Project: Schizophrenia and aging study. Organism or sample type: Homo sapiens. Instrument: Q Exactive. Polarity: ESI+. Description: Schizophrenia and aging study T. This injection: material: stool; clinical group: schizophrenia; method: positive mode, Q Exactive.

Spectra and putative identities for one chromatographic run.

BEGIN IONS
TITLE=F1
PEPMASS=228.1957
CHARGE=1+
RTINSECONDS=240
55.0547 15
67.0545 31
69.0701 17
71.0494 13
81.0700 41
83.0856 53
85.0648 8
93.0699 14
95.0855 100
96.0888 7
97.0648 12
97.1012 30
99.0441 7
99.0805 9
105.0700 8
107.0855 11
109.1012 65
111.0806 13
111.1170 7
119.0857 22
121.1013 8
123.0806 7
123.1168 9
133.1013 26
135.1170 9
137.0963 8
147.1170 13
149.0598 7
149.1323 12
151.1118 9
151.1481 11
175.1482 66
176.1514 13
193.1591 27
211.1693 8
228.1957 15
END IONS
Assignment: Composition C13H26NO2+; not identified further.
Assigned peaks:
  55.0547: C4H7+
  67.0545: C5H7+
  69.0701: C5H9+
  71.0494: C4H7O+
  81.0700: C6H9+
  83.0856: C6H11+
  85.0648: C5H9O+
  93.0699: C7H9+
  95.0855: C7H11+
  97.0648: C6H9O+
  97.1012: C7H13+
  99.0441: C5H7O2+
  99.0805: C6H11O+
  105.0700: C8H9+
  107.0855: C8H11+
  109.1012: C8H13+
  111.0806: C7H11O+
  111.1170: C8H15+
  119.0857: C9H11+
  121.1013: C9H13+
  123.0806: C8H11O+
  123.1168: C9H15+
  133.1013: C10H13+ loss of C3H13NO2
  135.1170: C10H15+ loss of C3H11NO2
  147.1170: C11H15+ loss of C2H11NO2
  149.1323: C11H17+ loss of C2H9NO2
  151.1118: C10H15O+ loss of C3H11NO
  151.1481: C11H19+ loss of C2H7NO2
  175.1482: C13H19+ loss of 2 H2O + NH3
  193.1591: C13H21O+ loss of H2O + NH3
  211.1693: C13H23O2+ loss of NH3
  228.1957: C13H26NO2+ (precursor)

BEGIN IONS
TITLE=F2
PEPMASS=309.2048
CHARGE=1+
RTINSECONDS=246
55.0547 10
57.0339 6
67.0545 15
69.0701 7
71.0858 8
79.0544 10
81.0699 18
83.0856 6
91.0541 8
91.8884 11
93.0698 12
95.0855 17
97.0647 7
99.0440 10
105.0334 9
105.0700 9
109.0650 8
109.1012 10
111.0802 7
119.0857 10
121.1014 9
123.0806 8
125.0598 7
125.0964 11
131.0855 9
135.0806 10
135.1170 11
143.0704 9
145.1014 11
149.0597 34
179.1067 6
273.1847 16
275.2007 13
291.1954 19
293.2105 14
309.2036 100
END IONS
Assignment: Unassigned.

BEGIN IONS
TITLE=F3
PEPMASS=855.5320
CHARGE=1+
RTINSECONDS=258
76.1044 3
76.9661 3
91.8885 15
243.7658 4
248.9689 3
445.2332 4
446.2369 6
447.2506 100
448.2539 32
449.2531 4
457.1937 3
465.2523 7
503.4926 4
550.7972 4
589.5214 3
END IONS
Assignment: No confident match or formula.

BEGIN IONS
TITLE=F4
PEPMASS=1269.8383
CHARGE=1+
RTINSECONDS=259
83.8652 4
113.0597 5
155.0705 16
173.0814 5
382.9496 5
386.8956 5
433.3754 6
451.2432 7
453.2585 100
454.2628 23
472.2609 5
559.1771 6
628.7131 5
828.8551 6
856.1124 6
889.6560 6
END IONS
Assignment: Unknown.

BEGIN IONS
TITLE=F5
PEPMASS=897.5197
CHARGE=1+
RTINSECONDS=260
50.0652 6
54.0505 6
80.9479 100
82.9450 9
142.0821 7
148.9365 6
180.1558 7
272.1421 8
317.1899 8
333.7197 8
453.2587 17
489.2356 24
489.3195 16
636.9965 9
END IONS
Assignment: No annotation.

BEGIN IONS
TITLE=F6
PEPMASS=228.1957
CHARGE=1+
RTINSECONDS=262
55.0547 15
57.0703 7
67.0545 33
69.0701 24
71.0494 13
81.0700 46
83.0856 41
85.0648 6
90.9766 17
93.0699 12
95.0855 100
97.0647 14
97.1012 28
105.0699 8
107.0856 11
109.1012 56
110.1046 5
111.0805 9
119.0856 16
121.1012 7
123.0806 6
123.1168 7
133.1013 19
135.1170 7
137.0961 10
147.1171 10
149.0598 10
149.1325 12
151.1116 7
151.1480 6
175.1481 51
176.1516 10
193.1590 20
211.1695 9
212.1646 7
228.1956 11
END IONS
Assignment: Composition C13H26NO2+; not identified further.
Assigned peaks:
  55.0547: C4H7+
  57.0703: C4H9+
  67.0545: C5H7+
  69.0701: C5H9+
  71.0494: C4H7O+
  81.0700: C6H9+
  83.0856: C6H11+
  85.0648: C5H9O+
  93.0699: C7H9+
  95.0855: C7H11+
  97.0647: C6H9O+
  97.1012: C7H13+
  105.0699: C8H9+
  107.0856: C8H11+
  109.1012: C8H13+
  111.0805: C7H11O+
  119.0856: C9H11+
  121.1012: C9H13+
  123.0806: C8H11O+
  123.1168: C9H15+
  133.1013: C10H13+ loss of C3H13NO2
  135.1170: C10H15+ loss of C3H11NO2
  147.1171: C11H15+ loss of C2H11NO2
  149.1325: C11H17+ loss of C2H9NO2
  151.1116: C10H15O+ loss of C3H11NO
  151.1480: C11H19+ loss of C2H7NO2
  175.1481: C13H19+ loss of 2 H2O + NH3
  193.1590: C13H21O+ loss of H2O + NH3
  211.1695: C13H23O2+ loss of NH3
  212.1646: C12H22NO2+ loss of CH4
  228.1956: C13H26NO2+ (precursor)

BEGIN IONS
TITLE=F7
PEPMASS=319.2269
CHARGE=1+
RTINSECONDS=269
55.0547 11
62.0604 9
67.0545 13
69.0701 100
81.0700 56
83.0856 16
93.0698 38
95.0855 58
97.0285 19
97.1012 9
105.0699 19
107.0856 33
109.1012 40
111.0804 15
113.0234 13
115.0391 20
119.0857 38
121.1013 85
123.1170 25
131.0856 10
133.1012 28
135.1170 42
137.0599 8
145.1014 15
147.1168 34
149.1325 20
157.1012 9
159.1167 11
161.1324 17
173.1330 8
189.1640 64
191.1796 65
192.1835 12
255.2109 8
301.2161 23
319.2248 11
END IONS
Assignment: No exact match. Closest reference: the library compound, CC1=CCC(C(C)(C)O)CCC(C)=CCCC(C(=O)O)=CCC1 ([M+H]+ 321.2424), shifted by -2.0157 (-H2). That gives C20H30O3 ([M+H]+). The link is tentative.
Assigned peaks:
  67.0545: C5H7+
  69.0701: C5H9+
  81.0700: C6H9+
  83.0856: C6H11+
  93.0698: C7H9+
  95.0855: C7H11+
  97.1012: C7H13+
  105.0699: C8H9+
  107.0856: C8H11+
  109.1012: C8H13+
  119.0857: C9H11+
  121.1013: C9H13+
  123.1170: C9H15+
  131.0856: C10H11+
  133.1012: C10H13+
  135.1170: C10H15+
  137.0599: C8H9O2+
  145.1014: C11H13+
  147.1168: C11H15+
  149.1325: C11H17+
  157.1012: C12H13+
  159.1167: C12H15+
  161.1324: C12H17+
  173.1330: C13H17+
  189.1640: C14H21+
  255.2109: C19H27+ loss of CH2O2 + H2O
  301.2161: C20H29O2+ loss of H2O
  319.2248: C20H31O3+ (precursor)

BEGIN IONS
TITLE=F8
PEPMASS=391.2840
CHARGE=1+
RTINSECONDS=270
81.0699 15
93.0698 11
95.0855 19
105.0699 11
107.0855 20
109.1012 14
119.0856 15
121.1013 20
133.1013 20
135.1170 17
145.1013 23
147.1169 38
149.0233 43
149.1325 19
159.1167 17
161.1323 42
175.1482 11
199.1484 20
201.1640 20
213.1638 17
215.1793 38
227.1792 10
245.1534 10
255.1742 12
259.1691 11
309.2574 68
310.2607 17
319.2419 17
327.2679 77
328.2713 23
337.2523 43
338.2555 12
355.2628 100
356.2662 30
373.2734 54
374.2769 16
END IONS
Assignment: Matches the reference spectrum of 12-Ketolithocholic acid. Formula C24H38O4, ion [M+H]+, structure CC(CCC(=O)O)C1CCC2C3CCC4CC(O)CCC4(C)C3CC(=O)C12C. A positional isomer or stereoisomer could give the same spectrum.
Assigned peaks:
  95.0855: C7H11+
  105.0699: C8H9+
  107.0855: C8H11+
  109.1012: C8H13+
  119.0856: C9H11+
  121.1013: C9H13+
  133.1013: C10H13+
  135.1170: C10H15+
  145.1013: C11H13+
  147.1169: C11H15+
  149.1325: C11H17+
  159.1167: C12H15+
  161.1323: C12H17+
  175.1482: C13H19+
  199.1484: C15H19+
  201.1640: C15H21+
  213.1638: C16H21+
  215.1793: C16H23+
  227.1792: C17H23+
  245.1534: C16H21O2+
  259.1691: C17H23O2+
  309.2574: C23H33+ loss of CH6O4
  319.2419: C24H31+ loss of H8O4
  327.2679: C23H35O+ loss of CH2O2 + H2O
  337.2523: C24H33O+ loss of 3 H2O
  355.2628: C24H35O2+ loss of 2 H2O
  373.2734: C24H37O3+ loss of H2O
